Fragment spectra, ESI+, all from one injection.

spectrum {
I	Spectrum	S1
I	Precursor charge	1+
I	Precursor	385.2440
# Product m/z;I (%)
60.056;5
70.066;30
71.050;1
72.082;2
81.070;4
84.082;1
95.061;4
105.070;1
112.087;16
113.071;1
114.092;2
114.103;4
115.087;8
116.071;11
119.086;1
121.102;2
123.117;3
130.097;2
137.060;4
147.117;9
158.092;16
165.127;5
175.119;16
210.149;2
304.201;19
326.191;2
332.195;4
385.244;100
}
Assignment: Ion C18H33N4O5+, likely [M+H]+ of C18H32N4O5; structure open. Class: Carboxylic acids and derivatives. Confidence 0.97. Energy setting: 27.5.
Peaks: 70.066 = C4H8N+ | 71.050 = C4H7O+ | 72.082 = C4H10N+ | 81.070 = C6H9+ | 84.082 = C5H10N+ | 95.061 = C5H7N2+ | 105.070 = C8H9+ | 112.087 = C5H10N3+ | 113.071 = C5H9N2O+ | 114.103 = C5H12N3+ | 115.087 = C5H11N2O+ | 116.071 = C5H10NO2+ | 119.086 = C9H11+ | 121.102 = C9H13+ | 123.117 = C9H15+ | 130.097 = C5H12N3O+ | 137.060 = C8H9O2+ | 147.117 = C11H15+ | 158.092 = C6H12N3O2+ | 165.127 = C11H17O+ | 175.119 = C6H15N4O2+ | 210.149 = C12H20NO2+ | 304.201 = C17H26N3O2+ (loss of CH7NO3) | 385.244 = precursor

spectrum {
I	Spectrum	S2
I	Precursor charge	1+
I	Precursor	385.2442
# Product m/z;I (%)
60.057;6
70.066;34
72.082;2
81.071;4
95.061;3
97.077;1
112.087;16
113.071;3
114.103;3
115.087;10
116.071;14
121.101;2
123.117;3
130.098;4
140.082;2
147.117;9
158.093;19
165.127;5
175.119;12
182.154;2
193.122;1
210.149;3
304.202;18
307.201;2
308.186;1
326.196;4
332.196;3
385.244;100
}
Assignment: Ion C18H33N4O5+, likely [M+H]+ of C18H32N4O5; structure open. Confidence 0.97. Energy setting: 27.5.
Peaks: 70.066 = C4H8N+ | 72.082 = C4H10N+ | 81.071 = C6H9+ | 95.061 = C5H7N2+ | 112.087 = C5H10N3+ | 113.071 = C5H9N2O+ | 114.103 = C5H12N3+ | 115.087 = C5H11N2O+ | 116.071 = C5H10NO2+ | 121.101 = C9H13+ | 123.117 = C9H15+ | 130.098 = C5H12N3O+ | 140.082 = C6H10N3O+ | 147.117 = C11H15+ | 158.093 = C6H12N3O2+ | 165.127 = C11H17O+ | 175.119 = C6H15N4O2+ | 182.154 = C11H20NO+ | 210.149 = C12H20NO2+ | 304.202 = C17H26N3O2+ (loss of CH7NO3) | 307.201 = C17H27N2O3+ (loss of CH6N2O2) | 326.196 = C17H28NO5+ (loss of CH5N3) | 332.196 = C18H26N3O3+ (loss of 2 H2O + NH3) | 385.244 = precursor

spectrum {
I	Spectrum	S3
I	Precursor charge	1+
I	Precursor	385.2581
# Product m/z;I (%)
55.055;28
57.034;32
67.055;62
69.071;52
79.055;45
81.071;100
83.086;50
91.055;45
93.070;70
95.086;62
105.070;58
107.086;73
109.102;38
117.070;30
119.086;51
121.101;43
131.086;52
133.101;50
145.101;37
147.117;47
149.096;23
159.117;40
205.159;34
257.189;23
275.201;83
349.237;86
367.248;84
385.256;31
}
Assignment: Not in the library, but it fragments like MG 18:3 offset by +31.9898 = +O2. 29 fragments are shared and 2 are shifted. Ion C21H37O6+, neutral C21H36O6. The formula is firmer than the structure. Energy setting: 27.5.
Peaks: 55.055 = C4H7+ | 57.034 = C3H5O+ | 67.055 = C5H7+ | 69.071 = C5H9+ | 79.055 = C6H7+ | 81.071 = C6H9+ | 83.086 = C6H11+ | 91.055 = C7H7+ | 93.070 = C7H9+ | 95.086 = C7H11+ | 105.070 = C8H9+ | 107.086 = C8H11+ | 109.102 = C8H13+ | 117.070 = C9H9+ | 119.086 = C9H11+ | 121.101 = C9H13+ | 131.086 = C10H11+ | 133.101 = C10H13+ | 145.101 = C11H13+ | 147.117 = C11H15+ | 159.117 = C12H15+ | 275.201 = C18H27O2+ | 385.256 = precursor

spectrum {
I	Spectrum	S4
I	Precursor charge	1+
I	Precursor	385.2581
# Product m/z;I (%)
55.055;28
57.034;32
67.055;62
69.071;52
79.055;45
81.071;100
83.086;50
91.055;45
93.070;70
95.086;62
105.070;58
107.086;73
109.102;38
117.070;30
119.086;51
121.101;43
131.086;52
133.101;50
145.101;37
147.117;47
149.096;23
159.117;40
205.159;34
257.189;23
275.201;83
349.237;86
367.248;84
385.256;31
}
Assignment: Level 3: related to MG 18:3, with +O2 (+31.9898 Da). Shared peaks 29, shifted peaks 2. Ion C21H37O6+, neutral C21H36O6. Treat the relationship as a lead only. Energy setting: 27.5.
Peaks: 55.055 = C4H7+ | 57.034 = C3H5O+ | 67.055 = C5H7+ | 69.071 = C5H9+ | 79.055 = C6H7+ | 81.071 = C6H9+ | 83.086 = C6H11+ | 91.055 = C7H7+ | 93.070 = C7H9+ | 95.086 = C7H11+ | 105.070 = C8H9+ | 107.086 = C8H11+ | 109.102 = C8H13+ | 117.070 = C9H9+ | 119.086 = C9H11+ | 121.101 = C9H13+ | 131.086 = C10H11+ | 133.101 = C10H13+ | 145.101 = C11H13+ | 147.117 = C11H15+ | 159.117 = C12H15+ | 275.201 = C18H27O2+ | 385.256 = precursor

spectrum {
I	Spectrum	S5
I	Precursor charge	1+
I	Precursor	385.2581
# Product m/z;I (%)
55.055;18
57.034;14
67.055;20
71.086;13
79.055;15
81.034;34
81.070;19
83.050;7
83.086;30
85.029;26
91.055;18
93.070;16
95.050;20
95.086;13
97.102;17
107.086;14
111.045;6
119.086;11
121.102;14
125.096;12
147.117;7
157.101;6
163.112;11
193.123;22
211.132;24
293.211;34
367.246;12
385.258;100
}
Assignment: Ion formula C21H37O6+; adduct and structure open. Confidence 0.98. Energy setting: 27.5.
Peaks: 55.055 = C4H7+ | 57.034 = C3H5O+ | 67.055 = C5H7+ | 71.086 = C5H11+ | 79.055 = C6H7+ | 81.034 = C5H5O+ | 81.070 = C6H9+ | 83.050 = C5H7O+ | 83.086 = C6H11+ | 85.029 = C4H5O2+ | 91.055 = C7H7+ | 93.070 = C7H9+ | 95.050 = C6H7O+ | 95.086 = C7H11+ | 97.102 = C7H13+ | 107.086 = C8H11+ | 111.045 = C6H7O2+ | 119.086 = C9H11+ | 121.102 = C9H13+ | 125.096 = C8H13O+ | 147.117 = C11H15+ | 157.101 = C12H13+ | 163.112 = C11H15O+ | 193.123 = C12H17O2+ | 293.211 = C18H29O3+ (loss of C3H8O3) | 385.258 = precursor

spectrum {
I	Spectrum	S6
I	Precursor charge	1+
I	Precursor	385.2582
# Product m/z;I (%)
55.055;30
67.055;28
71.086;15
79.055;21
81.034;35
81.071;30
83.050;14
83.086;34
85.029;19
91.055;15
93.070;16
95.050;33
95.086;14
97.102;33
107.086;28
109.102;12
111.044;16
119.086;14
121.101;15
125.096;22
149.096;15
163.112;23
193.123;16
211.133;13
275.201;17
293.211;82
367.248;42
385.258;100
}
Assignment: Ion formula C21H37O6+; adduct and structure open. Confidence 1.00. Energy setting: 27.5.
Peaks: 55.055 = C4H7+ | 67.055 = C5H7+ | 71.086 = C5H11+ | 79.055 = C6H7+ | 81.034 = C5H5O+ | 81.071 = C6H9+ | 83.050 = C5H7O+ | 83.086 = C6H11+ | 85.029 = C4H5O2+ | 91.055 = C7H7+ | 93.070 = C7H9+ | 95.050 = C6H7O+ | 95.086 = C7H11+ | 97.102 = C7H13+ | 107.086 = C8H11+ | 109.102 = C8H13+ | 111.044 = C6H7O2+ | 119.086 = C9H11+ | 121.101 = C9H13+ | 125.096 = C8H13O+ | 149.096 = C10H13O+ | 163.112 = C11H15O+ | 193.123 = C12H17O2+ | 211.133 = C12H19O3+ | 275.201 = C18H27O2+ | 293.211 = C18H29O3+ (loss of C3H8O3) | 367.248 = C21H35O5+ (loss of H2O) | 385.258 = precursor

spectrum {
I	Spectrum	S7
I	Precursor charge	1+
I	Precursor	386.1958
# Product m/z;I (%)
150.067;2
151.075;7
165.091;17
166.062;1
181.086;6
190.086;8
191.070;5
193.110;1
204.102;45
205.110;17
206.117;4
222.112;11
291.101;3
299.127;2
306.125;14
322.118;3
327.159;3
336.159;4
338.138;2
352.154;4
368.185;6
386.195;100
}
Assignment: Ion formula C22H28NO5+; adduct and structure open. Class: Amaryllidaceae alkaloids. Confidence 1.00. Energy setting: 27.5.
Peaks: 151.075 = C9H11O2+ | 165.091 = C10H13O2+ | 181.086 = C10H13O3+ | 190.086 = C11H12NO2+ | 191.070 = C11H11O3+ | 204.102 = C12H14NO2+ | 205.110 = C12H15NO2+• | 206.117 = C12H16NO2+ | 222.112 = C12H16NO3+ | 306.125 = C20H18O3+• | 327.159 = C20H23O4+ (loss of C2H5NO) | 336.159 = C21H22NO3+ (loss of CH6O2) | 352.154 = C21H22NO4+ (loss of CH6O) | 386.195 = precursor

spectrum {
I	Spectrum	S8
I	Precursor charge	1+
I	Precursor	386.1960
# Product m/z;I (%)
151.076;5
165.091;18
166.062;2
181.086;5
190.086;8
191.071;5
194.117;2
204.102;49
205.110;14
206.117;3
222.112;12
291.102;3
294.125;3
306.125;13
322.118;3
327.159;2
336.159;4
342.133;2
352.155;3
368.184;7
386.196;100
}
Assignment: Ion formula C22H28NO5+; adduct and structure open. Class: Amaryllidaceae alkaloids. Confidence 1.00. Energy setting: 27.5.
Peaks: 151.076 = C9H11O2+ | 165.091 = C10H13O2+ | 181.086 = C10H13O3+ | 190.086 = C11H12NO2+ | 191.071 = C11H11O3+ | 194.117 = C11H16NO2+ | 204.102 = C12H14NO2+ | 205.110 = C12H15NO2+• | 206.117 = C12H16NO2+ | 222.112 = C12H16NO3+ | 291.102 = C19H15O3+ (loss of C3H13NO2) | 306.125 = C20H18O3+• | 327.159 = C20H23O4+ (loss of C2H5NO) | 336.159 = C21H22NO3+ (loss of CH6O2) | 352.155 = C21H22NO4+ (loss of CH6O) | 386.196 = precursor

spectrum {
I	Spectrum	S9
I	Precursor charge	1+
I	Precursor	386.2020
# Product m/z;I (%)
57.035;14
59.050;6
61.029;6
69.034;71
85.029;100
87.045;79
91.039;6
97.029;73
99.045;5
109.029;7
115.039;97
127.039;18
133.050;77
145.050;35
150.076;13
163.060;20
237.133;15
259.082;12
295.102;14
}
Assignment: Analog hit: 2-octoxy-6-[[(2S,3R,4S,5R)-3,4,5-trihydroxyoxan-2-yl]oxymethyl]oxane-3,4,5-triol | CCCCCCCCOC1OC(COC2OCC(O)C(O)C2O)C(O)C(O)C1O | [M+NH4]+ | delta -56.0626 | -C4H8. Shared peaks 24, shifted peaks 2. Ion C15H32NO10+, neutral C15H28O10. The scaffold is a hypothesis. Energy setting: 27.5.
Peaks: 57.035 = C3H5O+ | 59.050 = C3H7O+ | 61.029 = C2H5O2+ | 69.034 = C4H5O+ | 85.029 = C4H5O2+ | 87.045 = C4H7O2+ | 91.039 = C3H7O3+ | 97.029 = C5H5O2+ | 99.045 = C5H7O2+ | 109.029 = C6H5O2+ | 115.039 = C5H7O3+ | 127.039 = C6H7O3+ | 133.050 = C5H9O4+ | 145.050 = C6H9O4+ | 150.076 = C5H12NO4+ | 163.060 = C6H11O5+ | 237.133 = C10H21O6+

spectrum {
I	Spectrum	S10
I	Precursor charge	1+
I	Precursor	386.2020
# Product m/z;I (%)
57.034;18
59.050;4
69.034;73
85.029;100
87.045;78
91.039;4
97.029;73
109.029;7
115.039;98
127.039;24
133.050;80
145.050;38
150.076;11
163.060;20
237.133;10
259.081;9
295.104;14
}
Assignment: Ion C15H32NO10+, likely [M+NH4]+ of C15H28O10; structure open. Confidence 0.96. Energy setting: 27.5.
Peaks: 57.034 = C3H5O+ | 69.034 = C4H5O+ | 85.029 = C4H5O2+ | 87.045 = C4H7O2+ | 97.029 = C5H5O2+ | 109.029 = C6H5O2+ | 115.039 = C5H7O3+ | 127.039 = C6H7O3+ | 133.050 = C5H9O4+ | 145.050 = C6H9O4+ | 150.076 = C5H12NO4+ | 163.060 = C6H11O5+ | 237.133 = C10H21O6+
Chance of each structure for C15H28O10 [M+NH4]+: CCCCOC1OC(COC2OCC(O)C(O)C2O)C(O)C(O)C1O (in silico) 0.07 | CCC(C)OC1OC(COC2OCC(O)C(O)C2O)C(O)C(O)C1O (in silico) 0.05 | CC(C)COC1OC(COC2OCC(O)C(O)C2O)C(O)C(O)C1O (in silico) 0.04 | not listed 0.84

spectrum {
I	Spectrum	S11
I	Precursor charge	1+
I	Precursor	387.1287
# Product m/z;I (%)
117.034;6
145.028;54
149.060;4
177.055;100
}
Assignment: Ion C17H23O10+, likely [M+H]+ of C17H22O10; structure open. Confidence 0.99. Energy setting: 27.5.
Peaks: 117.034 = C8H5O+ | 145.028 = C9H5O2+ | 149.060 = C9H9O2+ | 177.055 = C10H9O3+

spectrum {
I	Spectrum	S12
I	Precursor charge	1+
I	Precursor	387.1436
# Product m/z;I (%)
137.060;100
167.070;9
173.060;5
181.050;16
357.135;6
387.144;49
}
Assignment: Ion formula C21H23O7+; adduct and structure open. Confidence 1.00. Energy setting: 27.5.
Peaks: 137.060 = C8H9O2+ | 167.070 = C9H11O3+ | 173.060 = C11H9O2+ | 181.050 = C9H9O4+ | 357.135 = C20H21O6+ (loss of CH2O) | 387.144 = precursor

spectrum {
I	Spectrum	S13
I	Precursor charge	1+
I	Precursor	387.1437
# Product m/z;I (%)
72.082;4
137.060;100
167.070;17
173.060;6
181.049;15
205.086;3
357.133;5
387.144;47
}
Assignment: Ion formula C21H23O7+; adduct and structure open. Confidence 1.00. Energy setting: 27.5.
Peaks: 137.060 = C8H9O2+ | 167.070 = C9H11O3+ | 173.060 = C11H9O2+ | 181.049 = C9H9O4+ | 357.133 = C20H21O6+ (loss of CH2O) | 387.144 = precursor

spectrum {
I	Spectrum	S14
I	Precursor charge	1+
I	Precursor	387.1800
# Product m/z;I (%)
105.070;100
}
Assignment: Ion formula C22H27O6+; adduct and structure open. Confidence 0.99. Energy setting: 27.5.
Peaks: 105.070 = C8H9+

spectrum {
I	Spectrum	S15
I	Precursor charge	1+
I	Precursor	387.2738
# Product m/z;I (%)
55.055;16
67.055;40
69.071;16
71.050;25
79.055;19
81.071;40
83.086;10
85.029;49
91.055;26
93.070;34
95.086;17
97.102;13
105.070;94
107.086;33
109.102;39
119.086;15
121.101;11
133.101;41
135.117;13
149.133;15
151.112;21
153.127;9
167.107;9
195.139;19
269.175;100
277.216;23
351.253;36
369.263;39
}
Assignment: Ion C21H39O6+, likely [M+H]+ of C21H38O6; structure open. Confidence 0.87. Energy setting: 27.5.
Peaks: 55.055 = C4H7+ | 67.055 = C5H7+ | 69.071 = C5H9+ | 71.050 = C4H7O+ | 79.055 = C6H7+ | 81.071 = C6H9+ | 83.086 = C6H11+ | 85.029 = C4H5O2+ | 91.055 = C7H7+ | 93.070 = C7H9+ | 95.086 = C7H11+ | 97.102 = C7H13+ | 105.070 = C8H9+ | 107.086 = C8H11+ | 109.102 = C8H13+ | 119.086 = C9H11+ | 121.101 = C9H13+ | 133.101 = C10H13+ | 135.117 = C10H15+ | 149.133 = C11H17+ | 151.112 = C10H15O+ | 153.127 = C10H17O+ | 167.107 = C10H15O2+ | 195.139 = C12H19O2+ | 269.175 = C15H25O4+ | 277.216 = C18H29O2+ | 351.253 = C21H35O4+ (loss of 2 H2O)

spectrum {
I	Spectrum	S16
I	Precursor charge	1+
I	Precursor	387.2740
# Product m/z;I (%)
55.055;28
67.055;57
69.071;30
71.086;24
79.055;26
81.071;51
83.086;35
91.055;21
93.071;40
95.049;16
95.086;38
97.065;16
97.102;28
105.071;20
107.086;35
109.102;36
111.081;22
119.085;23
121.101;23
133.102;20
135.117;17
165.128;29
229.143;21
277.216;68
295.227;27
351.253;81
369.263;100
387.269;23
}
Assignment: Ion C21H39O6+, likely [M+H]+ of C21H38O6; structure open. Confidence 0.76. Energy setting: 27.5.
Peaks: 55.055 = C4H7+ | 67.055 = C5H7+ | 69.071 = C5H9+ | 71.086 = C5H11+ | 79.055 = C6H7+ | 81.071 = C6H9+ | 83.086 = C6H11+ | 91.055 = C7H7+ | 93.071 = C7H9+ | 95.049 = C6H7O+ | 95.086 = C7H11+ | 97.065 = C6H9O+ | 97.102 = C7H13+ | 105.071 = C8H9+ | 107.086 = C8H11+ | 109.102 = C8H13+ | 111.081 = C7H11O+ | 119.085 = C9H11+ | 121.101 = C9H13+ | 133.102 = C10H13+ | 135.117 = C10H15+ | 165.128 = C11H17O+ | 229.143 = C12H21O4+ | 277.216 = C18H29O2+ | 295.227 = C18H31O3+ (loss of C3H8O3) | 351.253 = C21H35O4+ (loss of 2 H2O) | 369.263 = C21H37O5+ (loss of H2O)

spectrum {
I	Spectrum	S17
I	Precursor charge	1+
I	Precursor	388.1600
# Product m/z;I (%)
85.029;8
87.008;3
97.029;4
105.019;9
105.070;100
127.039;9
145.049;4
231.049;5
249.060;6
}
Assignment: Ion C17H26NO9+, likely [M+NH4]+ of C17H22O9; structure open. Confidence 0.99. Energy setting: 27.5.
Peaks: 85.029 = C4H5O2+ | 97.029 = C5H5O2+ | 105.019 = C3H5O4+ | 105.070 = C8H9+ | 127.039 = C6H7O3+ | 145.049 = C6H9O4+ | 249.060 = C9H13O8+
Chance of each structure for C17H22O9 [M+NH4]+: CC(OC1OC(COC(=O)CC(=O)O)C(O)C(O)C1O)c1ccccc1 (in silico) 0.19 | O=C(O)CC(=O)OCC1OC(OCCc2ccccc2)C(O)C(O)C1O (in silico) 0.03 | not listed 0.78

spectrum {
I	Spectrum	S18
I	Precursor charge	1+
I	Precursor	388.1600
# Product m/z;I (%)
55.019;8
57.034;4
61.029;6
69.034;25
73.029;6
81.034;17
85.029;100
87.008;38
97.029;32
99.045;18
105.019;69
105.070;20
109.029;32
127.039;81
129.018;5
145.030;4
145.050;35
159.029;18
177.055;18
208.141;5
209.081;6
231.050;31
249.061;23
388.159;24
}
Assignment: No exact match. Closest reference: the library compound, Cc1cc(OC2OC(COC(=O)CC(=O)O)C(O)C(O)C2O)c(C(C)C)cc1O ([M+NH4]+ 432.1864), shifted by -44.0262 (-C2H4O). (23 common, 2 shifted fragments) That gives C17H22O9 ([M+NH4]+). The formula is firmer than the structure. Energy setting: 27.5.
Peaks: 55.019 = C3H3O+ | 57.034 = C3H5O+ | 61.029 = C2H5O2+ | 69.034 = C4H5O+ | 73.029 = C3H5O2+ | 81.034 = C5H5O+ | 85.029 = C4H5O2+ | 87.008 = C3H3O3+ | 97.029 = C5H5O2+ | 99.045 = C5H7O2+ | 105.019 = C3H5O4+ | 105.070 = C8H9+ | 109.029 = C6H5O2+ | 127.039 = C6H7O3+ | 129.018 = C5H5O4+ | 145.050 = C6H9O4+ | 159.029 = C6H7O5+ | 231.050 = C9H11O7+ | 388.159 = precursor

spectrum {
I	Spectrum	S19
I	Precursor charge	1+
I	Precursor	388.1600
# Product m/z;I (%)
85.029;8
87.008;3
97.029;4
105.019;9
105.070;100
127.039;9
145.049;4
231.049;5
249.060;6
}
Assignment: Ion C17H26NO9+, likely [M+NH4]+ of C17H22O9; structure open. Confidence 0.99. Energy setting: 27.5.
Peaks: 85.029 = C4H5O2+ | 97.029 = C5H5O2+ | 105.019 = C3H5O4+ | 105.070 = C8H9+ | 127.039 = C6H7O3+ | 145.049 = C6H9O4+ | 249.060 = C9H13O8+
Chance of each structure for C17H22O9 [M+NH4]+: CC(OC1OC(COC(=O)CC(=O)O)C(O)C(O)C1O)c1ccccc1 (in silico) 0.19 | O=C(O)CC(=O)OCC1OC(OCCc2ccccc2)C(O)C(O)C1O (in silico) 0.03 | not listed 0.78

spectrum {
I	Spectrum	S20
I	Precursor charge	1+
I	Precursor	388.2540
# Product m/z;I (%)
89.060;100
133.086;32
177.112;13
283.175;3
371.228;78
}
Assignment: Octaethylene glycol, OCCOCCOCCOCCOCCOCCOCCOCCO; C16H34O9, [M+NH4]+. No standard was run. Class: Organooxygen compounds. Confidence 0.92. Energy setting: 27.5.
Peaks: 89.060 = C4H9O2+ (piece *CCOCCO) | 133.086 = C6H13O3+ (piece *CCOCCOCCO) | 177.112 = C8H17O4+ (piece *CCOCCOCCOCCO) | 371.228 = C16H35O9+ (loss of NH3)
Chance of each structure for C16H34O9 [M+NH4]+: Octaethylene glycol, OCCOCCOCCOCCOCCOCCOCCOCCO 0.92 | not listed 0.08

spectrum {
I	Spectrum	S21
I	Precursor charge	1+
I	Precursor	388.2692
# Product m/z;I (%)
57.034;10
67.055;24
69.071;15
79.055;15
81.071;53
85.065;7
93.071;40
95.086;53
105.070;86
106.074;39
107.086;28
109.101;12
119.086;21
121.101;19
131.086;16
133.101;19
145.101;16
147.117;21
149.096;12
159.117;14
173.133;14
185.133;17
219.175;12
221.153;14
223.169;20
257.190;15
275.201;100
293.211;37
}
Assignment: Ion C20H38NO6+, likely [M+NH4]+ of C20H34O6; structure open. Confidence 0.95. Energy setting: 27.5.
Peaks: 57.034 = C3H5O+ | 67.055 = C5H7+ | 69.071 = C5H9+ | 79.055 = C6H7+ | 81.071 = C6H9+ | 85.065 = C5H9O+ | 93.071 = C7H9+ | 95.086 = C7H11+ | 105.070 = C8H9+ | 107.086 = C8H11+ | 109.101 = C8H13+ | 119.086 = C9H11+ | 121.101 = C9H13+ | 131.086 = C10H11+ | 133.101 = C10H13+ | 145.101 = C11H13+ | 147.117 = C11H15+ | 149.096 = C10H13O+ | 159.117 = C12H15+ | 173.133 = C13H17+ | 185.133 = C14H17+ | 223.169 = C14H23O2+ | 257.190 = C18H25O+ | 275.201 = C18H27O2+ | 293.211 = C18H29O3+ (loss of C2H9NO3)

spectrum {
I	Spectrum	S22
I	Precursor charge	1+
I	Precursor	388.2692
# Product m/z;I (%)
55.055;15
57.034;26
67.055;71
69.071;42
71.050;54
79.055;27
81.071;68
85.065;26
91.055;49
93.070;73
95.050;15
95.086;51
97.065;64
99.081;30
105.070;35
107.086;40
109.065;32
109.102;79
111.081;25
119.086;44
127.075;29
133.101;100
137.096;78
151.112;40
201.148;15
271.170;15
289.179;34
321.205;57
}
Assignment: Ion C20H38NO6+, likely [M+NH4]+ of C20H34O6; structure open. Confidence 0.91. Energy setting: 27.5.
Peaks: 55.055 = C4H7+ | 57.034 = C3H5O+ | 67.055 = C5H7+ | 69.071 = C5H9+ | 71.050 = C4H7O+ | 79.055 = C6H7+ | 81.071 = C6H9+ | 85.065 = C5H9O+ | 91.055 = C7H7+ | 93.070 = C7H9+ | 95.050 = C6H7O+ | 95.086 = C7H11+ | 97.065 = C6H9O+ | 99.081 = C6H11O+ | 105.070 = C8H9+ | 107.086 = C8H11+ | 109.065 = C7H9O+ | 109.102 = C8H13+ | 111.081 = C7H11O+ | 119.086 = C9H11+ | 127.075 = C7H11O2+ | 133.101 = C10H13+ | 137.096 = C9H13O+ | 151.112 = C10H15O+ | 201.148 = C11H21O3+ | 271.170 = C18H23O2+

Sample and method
Organism listed for the study: Astragalus membranaceus
Instrument: Q Exactive
Study: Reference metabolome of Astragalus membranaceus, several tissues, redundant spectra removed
